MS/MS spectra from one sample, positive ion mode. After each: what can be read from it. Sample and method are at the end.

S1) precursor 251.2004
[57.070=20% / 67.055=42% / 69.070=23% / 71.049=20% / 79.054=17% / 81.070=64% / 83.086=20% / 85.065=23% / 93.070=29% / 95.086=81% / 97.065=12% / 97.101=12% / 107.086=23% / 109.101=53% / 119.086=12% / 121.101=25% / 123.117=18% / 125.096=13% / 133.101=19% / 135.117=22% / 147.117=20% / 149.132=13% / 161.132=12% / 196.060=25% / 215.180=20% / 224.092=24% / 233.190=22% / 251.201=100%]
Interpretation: Ion formula C16H27O2+; adduct and structure open. Class: Fatty Acyls. RT = 2.3 min.
Annotated peaks: 251.201 precursor; 233.190 C16H25O+ (loss of H2O); 215.180 C16H23+ (loss of 2 H2O); 161.132 C12H17+ (loss of C4H10O2); 149.132 C11H17+; 147.117 C11H15+; 135.117 C10H15+; 133.101 C10H13+; 125.096 C8H13O+; 123.117 C9H15+; 121.101 C9H13+; 119.086 C9H11+; 109.101 C8H13+; 107.086 C8H11+; 97.101 C7H13+; 97.065 C6H9O+; 95.086 C7H11+; 93.070 C7H9+; 85.065 C5H9O+; 83.086 C6H11+; 81.070 C6H9+; 79.054 C6H7+; 71.049 C4H7O+; 69.070 C5H9+; 67.055 C5H7+; 57.070 C4H9+

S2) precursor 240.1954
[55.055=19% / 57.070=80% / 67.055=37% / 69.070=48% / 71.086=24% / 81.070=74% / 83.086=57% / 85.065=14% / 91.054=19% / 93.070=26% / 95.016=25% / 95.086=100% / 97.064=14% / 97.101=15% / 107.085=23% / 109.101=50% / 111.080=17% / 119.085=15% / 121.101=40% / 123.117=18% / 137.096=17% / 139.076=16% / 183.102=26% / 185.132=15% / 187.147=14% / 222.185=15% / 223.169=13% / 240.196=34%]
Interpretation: Ion C14H26NO2+, likely [M+NH4]+ of C14H22O2; structure open. RT = 2.3 min.
Annotated peaks: 240.196 precursor; 223.169 C14H23O2+ (loss of NH3); 222.185 C14H24NO+ (loss of H2O); 187.147 C14H19+ (loss of 2 H2O + NH3); 139.076 C8H11O2+; 137.096 C9H13O+; 123.117 C9H15+; 121.101 C9H13+; 119.085 C9H11+; 111.080 C7H11O+; 109.101 C8H13+; 107.085 C8H11+; 97.101 C7H13+; 97.064 C6H9O+; 95.086 C7H11+; 93.070 C7H9+; 91.054 C7H7+; 85.065 C5H9O+; 83.086 C6H11+; 81.070 C6H9+; 71.086 C5H11+; 69.070 C5H9+; 67.055 C5H7+; 57.070 C4H9+; 55.055 C4H7+

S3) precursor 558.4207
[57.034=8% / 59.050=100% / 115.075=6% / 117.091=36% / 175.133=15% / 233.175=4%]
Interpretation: [M+NH4]+ of C27H56O10: PPG (9), CC(O)COC(C)COC(C)COC(C)COC(C)COC(C)COC(C)COC(C)COC(C)CO. RT = 2.3 min.
Structure candidates for C27H56O10 [M+NH4]+, most likely first: 97% PPG (9), CC(O)COC(C)COC(C)COC(C)COC(C)COC(C)COC(C)COC(C)COC(C)CO; 3% something else
Annotated peaks: 233.175 C12H25O4+; 175.133 C9H19O3+; 117.091 C6H13O2+; 115.075 C6H11O2+; 59.050 C3H7O+; 57.034 C3H5O+

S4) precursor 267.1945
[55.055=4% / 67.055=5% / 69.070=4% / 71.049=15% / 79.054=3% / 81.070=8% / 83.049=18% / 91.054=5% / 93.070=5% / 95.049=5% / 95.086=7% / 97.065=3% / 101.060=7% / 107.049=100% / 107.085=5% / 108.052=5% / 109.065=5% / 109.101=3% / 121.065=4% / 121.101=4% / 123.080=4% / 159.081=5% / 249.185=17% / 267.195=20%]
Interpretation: Ion formula C16H27O3+; adduct and structure open. RT = 2.3 min.
Annotated peaks: 267.195 precursor; 249.185 C16H25O2+ (loss of H2O); 121.065 C8H9O+; 109.065 C7H9O+; 107.085 C8H11+; 107.049 C7H7O+; 101.060 C5H9O2+; 95.086 C7H11+; 95.049 C6H7O+; 93.070 C7H9+; 91.054 C7H7+; 83.049 C5H7O+; 81.070 C6H9+; 71.049 C4H7O+; 67.055 C5H7+; 55.055 C4H7+

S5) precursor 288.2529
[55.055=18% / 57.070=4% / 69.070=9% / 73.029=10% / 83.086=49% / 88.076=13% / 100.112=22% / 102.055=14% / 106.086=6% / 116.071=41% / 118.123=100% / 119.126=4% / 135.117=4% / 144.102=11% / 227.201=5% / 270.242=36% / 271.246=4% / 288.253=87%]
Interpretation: Ion C16H34NO3+, likely [M+H]+ of C16H33NO3; structure open. RT = 2.4 min.
Annotated peaks: 288.253 precursor; 270.242 C16H32NO2+ (loss of H2O); 227.201 C14H27O2+ (loss of C2H7NO); 144.102 C7H14NO2+; 118.123 C6H16NO+; 116.071 C5H10NO2+; 106.086 C4H12NO2+; 102.055 C4H8NO2+; 100.112 C6H14N+; 88.076 C4H10NO+; 83.086 C6H11+; 73.029 C3H5O2+; 69.070 C5H9+; 57.070 C4H9+; 55.055 C4H7+

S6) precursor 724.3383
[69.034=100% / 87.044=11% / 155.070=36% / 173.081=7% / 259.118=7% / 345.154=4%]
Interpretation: Ion C32H54NO17+, likely [M+NH4]+ of C32H50O17; structure open. Class: Carboxylic acids and derivatives. RT = 2.4 min.
Structure candidates for C32H50O17 [M+NH4]+, most likely first: 23% CC(O)CC(=O)OC(C)CC(=O)OC(C)CC(=O)OC(C)CC(=O)OC(C)CC(=O)OC(C)CC(=O)OC(C)CC(=O)OC(C)CC(=O)O (in silico); 77% something else
Annotated peaks: 259.118 C12H19O6+; 173.081 C8H13O4+; 155.070 C8H11O3+; 87.044 C4H7O2+; 69.034 C4H5O+

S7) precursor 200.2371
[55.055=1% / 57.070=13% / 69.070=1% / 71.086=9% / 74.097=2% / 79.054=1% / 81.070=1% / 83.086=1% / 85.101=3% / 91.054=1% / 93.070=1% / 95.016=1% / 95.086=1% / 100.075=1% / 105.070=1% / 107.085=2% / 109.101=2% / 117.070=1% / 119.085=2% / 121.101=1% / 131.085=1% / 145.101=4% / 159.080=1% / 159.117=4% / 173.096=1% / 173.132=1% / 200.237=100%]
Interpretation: Ion formula C13H30N+; adduct and structure open. RT = 2.4 min.
Annotated peaks: 200.237 precursor; 85.101 C6H13+; 83.086 C6H11+; 74.097 C4H12N+; 71.086 C5H11+; 69.070 C5H9+; 57.070 C4H9+; 55.055 C4H7+

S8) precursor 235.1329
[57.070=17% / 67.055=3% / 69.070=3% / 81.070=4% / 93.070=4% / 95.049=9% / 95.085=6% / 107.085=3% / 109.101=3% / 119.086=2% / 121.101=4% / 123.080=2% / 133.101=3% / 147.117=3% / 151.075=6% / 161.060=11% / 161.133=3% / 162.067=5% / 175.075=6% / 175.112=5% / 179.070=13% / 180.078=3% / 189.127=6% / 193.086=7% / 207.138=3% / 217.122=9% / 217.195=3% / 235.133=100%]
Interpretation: Ion formula C14H19O3+; adduct and structure open. RT = 2.4 min.
Annotated peaks: 235.133 precursor; 217.122 C14H17O2+ (loss of H2O); 207.138 C13H19O2+ (loss of CO); 193.086 C11H13O3+ (loss of C3H6); 189.127 C13H17O+ (loss of CH2O2); 180.078 C10H12O3+•; 179.070 C10H11O3+ (loss of C4H8); 175.112 C12H15O+ (loss of C2H4O2); 175.075 C11H11O2+ (loss of C3H8O); 162.067 C10H10O2+•; 161.133 C12H17+ (loss of C2H2O3); 161.060 C10H9O2+ (loss of C4H10O); 151.075 C9H11O2+ (loss of C5H8O); 147.117 C11H15+ (loss of C3H4O3); 133.101 C10H13+; 123.080 C8H11O+; 121.101 C9H13+; 119.086 C9H11+; 109.101 C8H13+; 107.085 C8H11+; 95.085 C7H11+; 95.049 C6H7O+; 93.070 C7H9+; 81.070 C6H9+; 69.070 C5H9+; 67.055 C5H7+; 57.070 C4H9+

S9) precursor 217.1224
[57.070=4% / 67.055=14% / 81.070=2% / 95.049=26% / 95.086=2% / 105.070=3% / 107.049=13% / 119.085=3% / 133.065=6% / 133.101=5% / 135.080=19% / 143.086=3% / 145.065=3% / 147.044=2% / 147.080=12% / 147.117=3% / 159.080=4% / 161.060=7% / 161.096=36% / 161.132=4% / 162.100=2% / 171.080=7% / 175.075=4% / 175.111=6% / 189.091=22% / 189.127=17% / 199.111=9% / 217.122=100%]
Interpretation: Ion formula C14H17O2+; adduct and structure open. RT = 2.4 min.
Annotated peaks: 217.122 precursor; 199.111 C14H15O+ (loss of H2O); 189.127 C13H17O+ (loss of CO); 189.091 C12H13O2+ (loss of C2H4); 175.111 C12H15O+ (loss of C2H2O); 175.075 C11H11O2+ (loss of C3H6); 171.080 C12H11O+ (loss of C2H6O); 161.132 C12H17+ (loss of C2O2); 161.096 C11H13O+ (loss of C3H4O); 161.060 C10H9O2+ (loss of C4H8); 159.080 C11H11O+ (loss of C3H6O); 147.117 C11H15+ (loss of C3H2O2); 147.080 C10H11O+ (loss of C4H6O); 147.044 C9H7O2+ (loss of C5H10); 145.065 C10H9O+ (loss of C4H8O); 143.086 C11H11+ (loss of C3H6O2); 135.080 C9H11O+ (loss of C5H6O); 133.101 C10H13+ (loss of C4H4O2); 133.065 C9H9O+ (loss of C5H8O); 119.085 C9H11+ (loss of C5H6O2); 107.049 C7H7O+; 105.070 C8H9+; 95.086 C7H11+; 95.049 C6H7O+; 81.070 C6H9+; 67.055 C5H7+; 57.070 C4H9+

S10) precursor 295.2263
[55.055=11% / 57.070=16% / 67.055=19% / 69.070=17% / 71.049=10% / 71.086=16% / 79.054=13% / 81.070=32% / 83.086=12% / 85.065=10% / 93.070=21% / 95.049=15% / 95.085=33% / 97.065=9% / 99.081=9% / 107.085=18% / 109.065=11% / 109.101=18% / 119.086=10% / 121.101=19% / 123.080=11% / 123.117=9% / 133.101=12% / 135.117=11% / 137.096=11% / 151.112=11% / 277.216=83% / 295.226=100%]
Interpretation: Ion formula C18H31O3+; adduct and structure open. RT = 2.5 min.
Annotated peaks: 295.226 precursor; 277.216 C18H29O2+ (loss of H2O); 151.112 C10H15O+; 137.096 C9H13O+; 135.117 C10H15+; 133.101 C10H13+; 123.117 C9H15+; 123.080 C8H11O+; 121.101 C9H13+; 119.086 C9H11+; 109.101 C8H13+; 109.065 C7H9O+; 107.085 C8H11+; 99.081 C6H11O+; 97.065 C6H9O+; 95.085 C7H11+; 95.049 C6H7O+; 93.070 C7H9+; 85.065 C5H9O+; 83.086 C6H11+; 81.070 C6H9+; 79.054 C6H7+; 71.086 C5H11+; 71.049 C4H7O+; 69.070 C5H9+; 67.055 C5H7+; 57.070 C4H9+; 55.055 C4H7+

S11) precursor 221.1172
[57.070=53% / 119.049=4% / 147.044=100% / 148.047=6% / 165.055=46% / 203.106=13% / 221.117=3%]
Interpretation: Ion formula C13H17O3+; adduct and structure open. Class: Cinnamic acids and derivatives. RT = 2.5 min.
Annotated peaks: 221.117 precursor; 203.106 C13H15O2+ (loss of H2O); 165.055 C9H9O3+ (loss of C4H8); 147.044 C9H7O2+ (loss of C4H10O); 57.070 C4H9+

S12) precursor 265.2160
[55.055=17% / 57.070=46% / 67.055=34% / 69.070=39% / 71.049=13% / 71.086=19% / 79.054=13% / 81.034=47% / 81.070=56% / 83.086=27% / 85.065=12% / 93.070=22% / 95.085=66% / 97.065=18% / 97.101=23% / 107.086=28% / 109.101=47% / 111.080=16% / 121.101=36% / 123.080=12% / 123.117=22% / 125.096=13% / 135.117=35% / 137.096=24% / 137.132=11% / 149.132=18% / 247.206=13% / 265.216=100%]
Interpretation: Ion formula C17H29O2+; adduct and structure open. RT = 2.5 min.
Annotated peaks: 265.216 precursor; 247.206 C17H27O+ (loss of H2O); 149.132 C11H17+; 137.132 C10H17+; 137.096 C9H13O+; 135.117 C10H15+; 125.096 C8H13O+; 123.117 C9H15+; 123.080 C8H11O+; 121.101 C9H13+; 111.080 C7H11O+; 109.101 C8H13+; 107.086 C8H11+; 97.101 C7H13+; 97.065 C6H9O+; 95.085 C7H11+; 93.070 C7H9+; 85.065 C5H9O+; 83.086 C6H11+; 81.070 C6H9+; 81.034 C5H5O+; 79.054 C6H7+; 71.086 C5H11+; 71.049 C4H7O+; 69.070 C5H9+; 67.055 C5H7+; 57.070 C4H9+; 55.055 C4H7+

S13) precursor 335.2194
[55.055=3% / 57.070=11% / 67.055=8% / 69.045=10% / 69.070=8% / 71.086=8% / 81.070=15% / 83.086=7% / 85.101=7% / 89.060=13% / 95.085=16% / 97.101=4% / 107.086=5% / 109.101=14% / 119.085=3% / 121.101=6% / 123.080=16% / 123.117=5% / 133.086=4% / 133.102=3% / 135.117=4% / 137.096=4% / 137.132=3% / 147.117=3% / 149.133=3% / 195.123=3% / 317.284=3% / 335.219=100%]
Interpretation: Ion formula C18H32NaO4+; adduct and structure open. RT = 2.5 min.
Annotated peaks: 335.219 precursor; 149.133 C11H17+; 147.117 C11H15+; 137.132 C10H17+; 137.096 C9H13O+; 135.117 C10H15+; 133.102 C10H13+; 123.117 C9H15+; 123.080 C8H11O+; 121.101 C9H13+; 119.085 C9H11+; 109.101 C8H13+; 107.086 C8H11+; 97.101 C7H13+; 95.085 C7H11+; 85.101 C6H13+; 83.086 C6H11+; 81.070 C6H9+; 71.086 C5H11+; 69.070 C5H9+; 67.055 C5H7+; 57.070 C4H9+; 55.055 C4H7+

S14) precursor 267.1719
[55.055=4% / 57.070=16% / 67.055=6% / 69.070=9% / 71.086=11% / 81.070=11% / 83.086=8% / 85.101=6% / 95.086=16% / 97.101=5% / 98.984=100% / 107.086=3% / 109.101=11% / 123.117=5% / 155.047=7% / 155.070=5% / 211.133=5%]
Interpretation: Ion C12H28O4P+, likely [M+H]+ of C12H27O4P; structure open. RT = 2.5 min.
Structure candidates for C12H27O4P [M+H]+, most likely first: 6% Tributyl phosphate, CCCCOP(=O)(OCCCC)OCCCC; 4% Triisobutyl phosphate, CC(C)COP(=O)(OCC(C)C)OCC(C)C; 90% something else
Annotated peaks: 155.047 C4H12O4P+; 123.117 C9H15+; 109.101 C8H13+; 98.984 H4O4P+; 97.101 C7H13+; 95.086 C7H11+; 85.101 C6H13+; 83.086 C6H11+; 81.070 C6H9+; 71.086 C5H11+; 69.070 C5H9+; 67.055 C5H7+; 57.070 C4H9+; 55.055 C4H7+

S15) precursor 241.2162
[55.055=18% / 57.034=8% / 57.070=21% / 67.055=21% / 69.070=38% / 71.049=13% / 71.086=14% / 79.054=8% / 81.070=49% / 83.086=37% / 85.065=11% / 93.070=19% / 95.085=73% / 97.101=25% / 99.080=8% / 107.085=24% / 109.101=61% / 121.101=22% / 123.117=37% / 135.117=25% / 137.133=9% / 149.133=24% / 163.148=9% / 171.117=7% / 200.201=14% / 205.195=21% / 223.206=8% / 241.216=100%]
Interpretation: Level 3: related to FA 18:1, with -C3H6 (-42.0470 Da). That gives C15H28O2 ([M+H]+). Suggests C3H6 fewer (shorter chain). Treat the relationship as a lead only. RT = 2.5 min.
Annotated peaks: 241.216 precursor; 223.206 C15H27O+ (loss of H2O); 205.195 C15H25+ (loss of 2 H2O); 163.148 C12H19+ (loss of C3H10O2); 137.133 C10H17+; 123.117 C9H15+; 121.101 C9H13+; 109.101 C8H13+; 107.085 C8H11+; 99.080 C6H11O+; 97.101 C7H13+; 95.085 C7H11+; 93.070 C7H9+; 85.065 C5H9O+; 83.086 C6H11+; 81.070 C6H9+; 79.054 C6H7+; 71.086 C5H11+; 71.049 C4H7O+; 69.070 C5H9+; 67.055 C5H7+; 57.070 C4H9+; 57.034 C3H5O+; 55.055 C4H7+

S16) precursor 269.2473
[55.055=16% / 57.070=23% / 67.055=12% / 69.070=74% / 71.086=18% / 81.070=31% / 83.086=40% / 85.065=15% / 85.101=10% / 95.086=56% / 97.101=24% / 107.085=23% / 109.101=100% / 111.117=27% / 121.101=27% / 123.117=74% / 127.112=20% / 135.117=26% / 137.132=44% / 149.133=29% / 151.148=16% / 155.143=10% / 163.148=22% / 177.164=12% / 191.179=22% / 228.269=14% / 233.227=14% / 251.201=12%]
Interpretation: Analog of FA 18:1; mass difference -14.0157, -CH2. That gives C17H32O2 ([M+H]+). Likely change: one CH2 fewer (demethylated form or lower homolog). Treat the relationship as a lead only. RT = 2.6 min.
Annotated peaks: 233.227 C17H29+ (loss of 2 H2O); 191.179 C14H23+ (loss of C3H10O2); 151.148 C11H19+; 137.132 C10H17+; 135.117 C10H15+; 127.112 C8H15O+; 123.117 C9H15+; 121.101 C9H13+; 111.117 C8H15+; 109.101 C8H13+; 107.085 C8H11+; 97.101 C7H13+; 95.086 C7H11+; 85.101 C6H13+; 85.065 C5H9O+; 83.086 C6H11+; 81.070 C6H9+; 71.086 C5H11+; 69.070 C5H9+; 67.055 C5H7+; 57.070 C4H9+; 55.055 C4H7+

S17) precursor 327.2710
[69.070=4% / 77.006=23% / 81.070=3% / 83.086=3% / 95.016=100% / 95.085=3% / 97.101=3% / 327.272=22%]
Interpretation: Unknown. RT = 2.6 min

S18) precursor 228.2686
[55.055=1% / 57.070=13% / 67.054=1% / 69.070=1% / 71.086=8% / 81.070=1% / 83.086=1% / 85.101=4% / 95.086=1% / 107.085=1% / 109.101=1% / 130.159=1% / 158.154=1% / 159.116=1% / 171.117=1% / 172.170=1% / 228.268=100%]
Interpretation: Ion formula C15H34N+; adduct and structure open. Class: Organonitrogen compounds. RT = 2.6 min.
Annotated peaks: 228.268 precursor; 130.159 C8H20N+ (loss of C7H14); 85.101 C6H13+; 83.086 C6H11+; 71.086 C5H11+; 69.070 C5H9+; 57.070 C4H9+; 55.055 C4H7+

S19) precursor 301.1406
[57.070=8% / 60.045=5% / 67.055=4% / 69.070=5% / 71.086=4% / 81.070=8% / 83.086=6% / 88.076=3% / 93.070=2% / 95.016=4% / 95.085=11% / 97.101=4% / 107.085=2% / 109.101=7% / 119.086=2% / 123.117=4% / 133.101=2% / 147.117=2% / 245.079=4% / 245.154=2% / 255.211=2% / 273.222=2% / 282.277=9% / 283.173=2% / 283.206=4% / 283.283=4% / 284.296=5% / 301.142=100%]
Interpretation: Ion C16H22NaO4+, likely [M+Na]+ of C16H22O4; structure open. RT = 2.6 min.
Annotated peaks: 301.142 precursor; 245.079 C12H14NaO4+ (loss of C4H8); 147.117 C11H15+; 133.101 C10H13+; 123.117 C9H15+; 119.086 C9H11+; 109.101 C8H13+; 107.085 C8H11+; 97.101 C7H13+; 95.085 C7H11+; 93.070 C7H9+; 83.086 C6H11+; 81.070 C6H9+; 71.086 C5H11+; 69.070 C5H9+; 67.055 C5H7+; 57.070 C4H9+

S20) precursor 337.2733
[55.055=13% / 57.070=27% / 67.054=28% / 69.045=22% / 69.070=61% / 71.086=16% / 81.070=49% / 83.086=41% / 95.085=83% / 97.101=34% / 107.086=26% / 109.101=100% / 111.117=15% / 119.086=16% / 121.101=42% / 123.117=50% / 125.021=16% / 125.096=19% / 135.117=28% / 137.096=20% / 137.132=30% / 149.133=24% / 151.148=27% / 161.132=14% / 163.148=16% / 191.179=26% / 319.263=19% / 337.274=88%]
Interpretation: Level 3: related to FA 20:3, with +CH2O (+30.0106 Da). That gives C21H36O3 ([M+H]+). The link is tentative. RT = 2.6 min.
Annotated peaks: 337.274 precursor; 319.263 C21H35O2+ (loss of H2O); 151.148 C11H19+; 149.133 C11H17+; 137.132 C10H17+; 137.096 C9H13O+; 135.117 C10H15+; 125.096 C8H13O+; 123.117 C9H15+; 121.101 C9H13+; 119.086 C9H11+; 111.117 C8H15+; 109.101 C8H13+; 107.086 C8H11+; 97.101 C7H13+; 95.085 C7H11+; 83.086 C6H11+; 81.070 C6H9+; 69.070 C5H9+; 67.054 C5H7+; 57.070 C4H9+; 55.055 C4H7+

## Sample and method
Instrument: Q Exactive
Study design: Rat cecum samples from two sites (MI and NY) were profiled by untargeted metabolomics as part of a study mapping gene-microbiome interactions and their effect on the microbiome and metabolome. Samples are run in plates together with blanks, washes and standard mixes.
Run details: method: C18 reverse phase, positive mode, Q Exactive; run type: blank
Study: CMI - SEED - Cecum Metabolomics
Repository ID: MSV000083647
